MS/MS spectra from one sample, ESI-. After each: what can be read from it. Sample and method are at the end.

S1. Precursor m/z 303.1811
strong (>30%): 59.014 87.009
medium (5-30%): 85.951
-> Composition C15H27O6-; not identified further. Elutes at 26.9 min. CE 30.
Peak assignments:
- 59.014 C2H3O2-
- 87.009 C3H3O3-

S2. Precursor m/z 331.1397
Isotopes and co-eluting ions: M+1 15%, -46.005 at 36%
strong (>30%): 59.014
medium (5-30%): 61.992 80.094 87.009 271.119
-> Composition C15H23O8-; not identified further. Elutes at 26.9 min. CE 30.
Peak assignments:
- 59.014 C2H3O2-
- 87.009 C3H3O3-
- 271.119 C13H19O6- loss of C2H4O2

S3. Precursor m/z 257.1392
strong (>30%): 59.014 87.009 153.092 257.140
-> Composition C13H21O5-; not identified further. Elutes at 26.9 min. CE 30.
Peak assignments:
- 59.014 C2H3O2-
- 87.009 C3H3O3-
- 153.092 C9H13O2-
- 257.140 C13H21O5- (precursor)

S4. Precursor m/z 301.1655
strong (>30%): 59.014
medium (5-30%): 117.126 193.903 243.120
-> Composition C15H25O6-; not identified further. Elutes at 26.9 min. CE 30.
Peak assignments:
- 59.014 C2H3O2-

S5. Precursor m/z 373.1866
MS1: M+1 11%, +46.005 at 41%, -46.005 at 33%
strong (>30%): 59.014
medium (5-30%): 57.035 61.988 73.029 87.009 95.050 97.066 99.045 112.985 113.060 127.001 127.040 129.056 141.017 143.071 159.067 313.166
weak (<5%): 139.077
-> Composition C18H29O8-; not identified further. Elutes at 26.9 min. CE 30.
Peak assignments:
- 57.035 C3H5O-
- 59.014 C2H3O2-
- 73.029 C3H5O2-
- 87.009 C3H3O3-
- 95.050 C6H7O-
- 97.066 C6H9O-
- 99.045 C5H7O2-
- 113.060 C6H9O2-
- 127.040 C6H7O3-
- 129.056 C6H9O3-
- 139.077 C8H11O2-
- 143.071 C7H11O3-
- 159.067 C7H11O4-
- 313.166 C16H25O6- loss of C2H4O2

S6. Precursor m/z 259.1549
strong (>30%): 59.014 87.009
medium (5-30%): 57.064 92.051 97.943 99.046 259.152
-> Composition C13H23O5-; not identified further. Elutes at 26.9 min. CE 30.
Peak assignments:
- 59.014 C2H3O2-
- 87.009 C3H3O3-
- 99.046 C5H7O2-
- 259.152 C13H23O5- (precursor)

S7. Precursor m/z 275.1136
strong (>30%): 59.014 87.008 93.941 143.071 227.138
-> Composition C12H19O7-; not identified further. Elutes at 26.9 min. CE 30.
Peak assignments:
- 59.014 C2H3O2-
- 87.008 C3H3O3-
- 143.071 C7H11O3-

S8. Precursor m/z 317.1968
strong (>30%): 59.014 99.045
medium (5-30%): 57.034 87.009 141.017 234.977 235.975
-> Composition C16H29O6-; not identified further. Elutes at 26.9 min. CE 30.
Peak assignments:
- 57.034 C3H5O-
- 59.014 C2H3O2-
- 87.009 C3H3O3-
- 99.045 C5H7O2-

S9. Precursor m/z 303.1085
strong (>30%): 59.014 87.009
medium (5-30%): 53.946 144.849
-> Composition C13H19O8-; not identified further. Elutes at 26.9 min. CE 30.
Peak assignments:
- 59.014 C2H3O2-
- 87.009 C3H3O3-

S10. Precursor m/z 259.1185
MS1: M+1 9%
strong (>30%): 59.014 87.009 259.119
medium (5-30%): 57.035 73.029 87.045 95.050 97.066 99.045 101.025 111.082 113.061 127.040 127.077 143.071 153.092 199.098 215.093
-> Composition C12H19O6-; not identified further. Elutes at 26.9 min. CE 30.
Peak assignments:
- 57.035 C3H5O-
- 59.014 C2H3O2-
- 73.029 C3H5O2-
- 87.009 C3H3O3-
- 87.045 C4H7O2-
- 95.050 C6H7O-
- 97.066 C6H9O-
- 99.045 C5H7O2-
- 101.025 C4H5O3-
- 111.082 C7H11O-
- 113.061 C6H9O2-
- 127.040 C6H7O3-
- 127.077 C7H11O2-
- 143.071 C7H11O3-
- 153.092 C9H13O2-
- 199.098 C10H15O4- loss of C2H4O2
- 215.093 C10H15O5- loss of C2H4O
- 259.119 C12H19O6- (precursor)

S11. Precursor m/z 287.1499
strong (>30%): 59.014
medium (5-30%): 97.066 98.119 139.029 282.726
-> Composition C14H23O6-; not identified further. Elutes at 26.9 min. CE 30.
Peak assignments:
- 59.014 C2H3O2-
- 97.066 C6H9O-

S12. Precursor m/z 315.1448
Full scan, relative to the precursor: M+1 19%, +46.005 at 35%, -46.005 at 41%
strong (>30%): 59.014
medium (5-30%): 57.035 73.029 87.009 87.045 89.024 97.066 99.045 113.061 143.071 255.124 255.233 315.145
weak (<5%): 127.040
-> Best ion formula, uncertain: C15H23O7-. Elutes at 26.9 min. CE 30.
Peak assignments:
- 57.035 C3H5O-
- 59.014 C2H3O2-
- 73.029 C3H5O2-
- 87.009 C3H3O3-
- 87.045 C4H7O2-
- 89.024 C3H5O3-
- 97.066 C6H9O-
- 99.045 C5H7O2-
- 113.061 C6H9O2-
- 127.040 C6H7O3-
- 143.071 C7H11O3-
- 255.124 C13H19O5- loss of C2H4O2
- 315.145 C15H23O7- (precursor)

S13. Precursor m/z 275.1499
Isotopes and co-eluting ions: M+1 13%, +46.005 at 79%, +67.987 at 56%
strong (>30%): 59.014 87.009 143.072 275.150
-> Composition C13H23O6-; not identified further. Elutes at 26.9 min. CE 30.
Peak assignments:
- 59.014 C2H3O2-
- 87.009 C3H3O3-
- 143.072 C7H11O3-
- 275.150 C13H23O6- (precursor)

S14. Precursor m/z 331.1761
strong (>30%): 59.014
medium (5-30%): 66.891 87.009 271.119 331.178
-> Composition C16H27O7-; not identified further. Elutes at 27.0 min. CE 30.
Peak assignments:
- 59.014 C2H3O2-
- 87.009 C3H3O3-
- 271.119 C13H19O6- loss of C3H8O
- 331.178 C16H27O7- (precursor)

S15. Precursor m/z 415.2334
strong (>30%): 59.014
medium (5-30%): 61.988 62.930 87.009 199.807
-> Composition C21H35O8-; not identified further. Elutes at 27.0 min. CE 30.
Peak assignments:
- 59.014 C2H3O2-
- 87.009 C3H3O3-

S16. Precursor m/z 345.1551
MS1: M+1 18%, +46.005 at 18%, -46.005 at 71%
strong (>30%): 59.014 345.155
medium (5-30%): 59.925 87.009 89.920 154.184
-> Composition C16H25O8-; not identified further. Elutes at 27.0 min. CE 30.
Peak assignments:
- 59.014 C2H3O2-
- 87.009 C3H3O3-
- 345.155 C16H25O8- (precursor)

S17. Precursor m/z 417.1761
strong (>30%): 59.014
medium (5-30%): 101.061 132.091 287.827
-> Composition C19H29O10-; not identified further. Elutes at 27.0 min. CE 30.
Peak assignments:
- 59.014 C2H3O2-
- 101.061 C5H9O2-

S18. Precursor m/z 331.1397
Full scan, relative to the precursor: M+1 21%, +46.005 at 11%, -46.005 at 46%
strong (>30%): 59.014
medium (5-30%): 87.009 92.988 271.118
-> Composition C15H23O8-; not identified further. Elutes at 27.0 min. CE 30.
Peak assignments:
- 59.014 C2H3O2-
- 87.009 C3H3O3-
- 271.118 C13H19O6- loss of C2H4O2

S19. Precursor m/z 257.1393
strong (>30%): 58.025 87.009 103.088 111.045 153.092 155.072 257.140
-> Composition C13H21O5-; not identified further. Elutes at 27.0 min. CE 30.
Peak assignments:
- 87.009 C3H3O3-
- 111.045 C6H7O2-
- 153.092 C9H13O2-
- 155.072 C8H11O3-
- 257.140 C13H21O5- (precursor)

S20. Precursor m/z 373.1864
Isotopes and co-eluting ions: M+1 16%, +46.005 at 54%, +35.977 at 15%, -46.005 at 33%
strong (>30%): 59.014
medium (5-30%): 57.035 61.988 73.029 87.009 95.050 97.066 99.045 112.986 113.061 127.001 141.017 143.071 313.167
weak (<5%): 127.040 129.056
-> Composition C18H29O8-; not identified further. Elutes at 27.0 min. CE 30.
Peak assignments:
- 57.035 C3H5O-
- 59.014 C2H3O2-
- 73.029 C3H5O2-
- 87.009 C3H3O3-
- 95.050 C6H7O-
- 97.066 C6H9O-
- 99.045 C5H7O2-
- 113.061 C6H9O2-
- 127.040 C6H7O3-
- 129.056 C6H9O3-
- 143.071 C7H11O3-

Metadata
Organism: Caenorhabditis elegans
Instrument: Thermo Orbitrap ID-X Tribrid
Preparation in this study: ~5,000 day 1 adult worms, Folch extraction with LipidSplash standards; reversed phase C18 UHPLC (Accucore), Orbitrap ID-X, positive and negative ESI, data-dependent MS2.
Time: day 1 adult
Method: negative mode lipidomics, C18
Medium: NGM plates with OP50, 51 mM NaCl
Material: whole worms (day 1 adults)
Genotype: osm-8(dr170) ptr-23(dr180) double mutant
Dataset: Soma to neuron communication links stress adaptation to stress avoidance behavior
